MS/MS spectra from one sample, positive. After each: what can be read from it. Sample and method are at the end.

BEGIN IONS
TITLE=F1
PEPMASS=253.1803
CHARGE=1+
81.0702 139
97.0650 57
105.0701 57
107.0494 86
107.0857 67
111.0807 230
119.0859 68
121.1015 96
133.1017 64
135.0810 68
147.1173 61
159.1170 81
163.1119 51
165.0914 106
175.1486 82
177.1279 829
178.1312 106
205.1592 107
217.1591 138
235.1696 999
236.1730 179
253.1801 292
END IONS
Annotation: C15H25O3+; most likely C15H24O3 as [M+H]+. No structure assigned. Confidence 0.98. Retention 2.9 min.
Peak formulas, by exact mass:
  81.0702: C6H9+
  97.0650: C6H9O+
  105.0701: C8H9+
  107.0494: C7H7O+
  107.0857: C8H11+
  111.0807: C7H11O+
  119.0859: C9H11+
  121.1015: C9H13+
  133.1017: C10H13+
  135.0810: C9H11O+
  147.1173: C11H15+
  159.1170: C12H15+ (loss of C3H10O3)
  163.1119: C11H15O+ (loss of C4H10O2)
  165.0914: C10H13O2+ (loss of C5H12O)
  175.1486: C13H19+ (loss of C2H6O3)
  177.1279: C12H17O+ (loss of C3H8O2)
  205.1592: C14H21O+ (loss of CH4O2)
  217.1591: C15H21O+ (loss of 2 H2O)
  235.1696: C15H23O2+ (loss of H2O)
  253.1801: C15H25O3+ precursor

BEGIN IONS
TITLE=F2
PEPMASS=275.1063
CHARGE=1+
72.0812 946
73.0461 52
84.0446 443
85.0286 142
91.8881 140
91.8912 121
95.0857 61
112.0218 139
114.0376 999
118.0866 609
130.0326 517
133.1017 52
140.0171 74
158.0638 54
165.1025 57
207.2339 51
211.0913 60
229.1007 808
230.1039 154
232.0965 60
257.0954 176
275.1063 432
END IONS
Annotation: C11H19N2O4S+; most likely C11H18N2O4S as [M+H]+. No structure assigned. Confidence 0.84. Retention 2.9 min.
Peak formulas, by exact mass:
  72.0812: C4H10N+
  84.0446: C4H6NO+
  85.0286: C4H5O2+
  95.0857: C7H11+
  112.0218: C5H6NS+
  114.0376: C5H8NS+
  118.0866: C5H12NO2+
  130.0326: C5H8NOS+
  133.1017: C10H13+
  140.0171: C6H6NOS+
  158.0638: C7H12NOS+
  165.1025: C9H13N2O+
  211.0913: C10H15N2OS+ (loss of CH2O2 + H2O)
  229.1007: C10H17N2O2S+ (loss of CH2O2)
  257.0954: C11H17N2O3S+ (loss of H2O)
  275.1063: C11H19N2O4S+ precursor

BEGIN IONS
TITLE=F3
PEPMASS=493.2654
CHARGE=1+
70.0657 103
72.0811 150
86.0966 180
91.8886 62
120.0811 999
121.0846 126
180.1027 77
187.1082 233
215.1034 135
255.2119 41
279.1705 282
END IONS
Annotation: C24H37N4O7+; most likely C24H36N4O7 as [M+H]+. No structure assigned. Likely class: Polypeptides. Confidence 0.97. Retention 3.0 min.
Peak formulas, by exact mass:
  70.0657: C4H8N+
  72.0811: C4H10N+
  86.0966: C5H12N+
  120.0811: C8H10N+
  180.1027: C10H14NO2+
  187.1082: C8H15N2O3+
  215.1034: C9H15N2O4+
  255.2119: C19H27+
  279.1705: C15H23N2O3+

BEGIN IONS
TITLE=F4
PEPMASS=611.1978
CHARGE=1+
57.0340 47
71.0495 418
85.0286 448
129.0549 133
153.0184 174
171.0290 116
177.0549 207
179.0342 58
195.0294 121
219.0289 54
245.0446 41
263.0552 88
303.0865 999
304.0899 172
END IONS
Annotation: Level 2: Hesperidin | C28H34O15 | [M+H]+ | COc1ccc(C2CC(=O)c3c(O)cc(OC4OC(COC5OC(C)C(O)C(O)C5O)C(O)C(O)C4O)cc3O2)cc1O Could also be Neohesperidin (COc1ccc(C2CC(=O)c3c(O)cc(OC4OC(CO)C(O)C(O)C4OC4OC(C)C(O)C(O)C4O)cc3O2)cc1O). Compound class: Flavonoids. Retention 3.0 min.
Peak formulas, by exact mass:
  57.0340: C3H5O+
  71.0495: C4H7O+
  85.0286: C4H5O2+
  129.0549: C6H9O3+
  153.0184: C7H5O4+
  171.0290: C7H7O5+
  177.0549: C10H9O3+
  179.0342: C9H7O4+
  195.0294: C9H7O5+
  219.0289: C11H7O5+
  245.0446: C13H9O5+
  263.0552: C13H11O6+
  303.0865: C16H15O6+

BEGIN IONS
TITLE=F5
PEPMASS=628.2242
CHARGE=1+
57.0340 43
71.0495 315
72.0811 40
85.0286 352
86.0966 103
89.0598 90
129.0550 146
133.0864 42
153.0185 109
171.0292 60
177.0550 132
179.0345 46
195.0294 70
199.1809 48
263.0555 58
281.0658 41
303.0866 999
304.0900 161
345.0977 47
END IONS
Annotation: The ion is C28H38NO15+. Likely class: Flavonoids. Confidence 1.00. Retention 3.0 min.
Peak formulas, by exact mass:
  57.0340: C3H5O+
  71.0495: C4H7O+
  85.0286: C4H5O2+
  89.0598: C4H9O2+
  129.0550: C6H9O3+
  133.0864: C6H13O3+
  153.0185: C7H5O4+
  171.0292: C7H7O5+
  177.0550: C10H9O3+
  179.0345: C9H7O4+
  195.0294: C9H7O5+
  263.0555: C13H11O6+
  281.0658: C13H13O7+
  303.0866: C16H15O6+
  345.0977: C18H17O7+

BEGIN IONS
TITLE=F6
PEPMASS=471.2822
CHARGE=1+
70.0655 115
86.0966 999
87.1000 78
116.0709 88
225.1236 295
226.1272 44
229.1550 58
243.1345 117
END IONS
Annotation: The ion is C22H39N4O7+. Confidence 0.99. Retention 3.1 min.
Peak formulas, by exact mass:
  70.0655: C4H8N+
  86.0966: C5H12N+
  116.0709: C5H10NO2+
  225.1236: C11H17N2O3+
  229.1550: C11H21N2O3+
  243.1345: C11H19N2O4+

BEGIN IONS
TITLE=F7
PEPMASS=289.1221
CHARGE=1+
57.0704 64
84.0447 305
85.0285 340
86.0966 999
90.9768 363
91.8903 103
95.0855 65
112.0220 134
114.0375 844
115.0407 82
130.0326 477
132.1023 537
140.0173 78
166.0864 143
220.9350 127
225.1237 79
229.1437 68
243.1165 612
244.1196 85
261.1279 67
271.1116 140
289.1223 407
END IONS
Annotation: C12H21N2O4S+; most likely C12H20N2O4S as [M+H]+. No structure assigned. Likely class: Carboxylic acids and derivatives. Confidence 0.76. Retention 3.3 min.
Peak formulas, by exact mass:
  57.0704: C4H9+
  84.0447: C4H6NO+
  85.0285: C4H5O2+
  86.0966: C5H12N+
  95.0855: C7H11+
  112.0220: C5H6NS+
  114.0375: C5H8NS+
  130.0326: C5H8NOS+
  132.1023: C6H14NO2+
  140.0173: C6H6NOS+
  166.0864: C9H12NO2+
  225.1237: C11H17N2O3+ (loss of CH4OS)
  229.1437: C12H21O4+ (loss of N2S)
  243.1165: C11H19N2O2S+ (loss of CH2O2)
  261.1279: C11H21N2O3S+ (loss of CO)
  271.1116: C12H19N2O3S+ (loss of H2O)
  289.1223: C12H21N2O4S+ precursor

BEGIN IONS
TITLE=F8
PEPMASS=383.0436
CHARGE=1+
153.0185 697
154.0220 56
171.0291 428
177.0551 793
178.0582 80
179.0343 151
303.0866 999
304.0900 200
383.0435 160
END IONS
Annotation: C16H15O9S+; most likely C16H14O9S as [M+H]+. No structure assigned. Confidence 0.99. Retention 3.3 min.
Possible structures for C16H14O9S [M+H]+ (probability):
  0.08 hesperetin 3'-O-sulfate, COc1ccc(C2CC(=O)c3c(O)cc(O)cc3O2)cc1OS(=O)(=O)O
  0.03 Hesperetin 5-sulfate, COc1ccc(C2CC(=O)c3c(cc(O)cc3OS(=O)(=O)O)O2)cc1O
  0.03 COc1ccc(C=CC(=O)c2c(O)cc(O)cc2O)cc1OS(=O)(=O)O
  0.86 not listed
Peak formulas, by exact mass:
  153.0185: C7H5O4+
  171.0291: C7H7O5+
  177.0551: C10H9O3+
  179.0343: C9H7O4+
  303.0866: C16H15O6+ (loss of SO3)
  383.0435: C16H15O9S+ precursor

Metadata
Species: Homo sapiens
Instrument: Q Exactive
Study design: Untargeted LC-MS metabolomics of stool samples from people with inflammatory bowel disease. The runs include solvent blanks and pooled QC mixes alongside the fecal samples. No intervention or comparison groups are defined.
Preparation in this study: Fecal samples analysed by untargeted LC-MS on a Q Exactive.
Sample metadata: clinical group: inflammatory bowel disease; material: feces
Project: IBD Stool Samples Metabolomics
Tags: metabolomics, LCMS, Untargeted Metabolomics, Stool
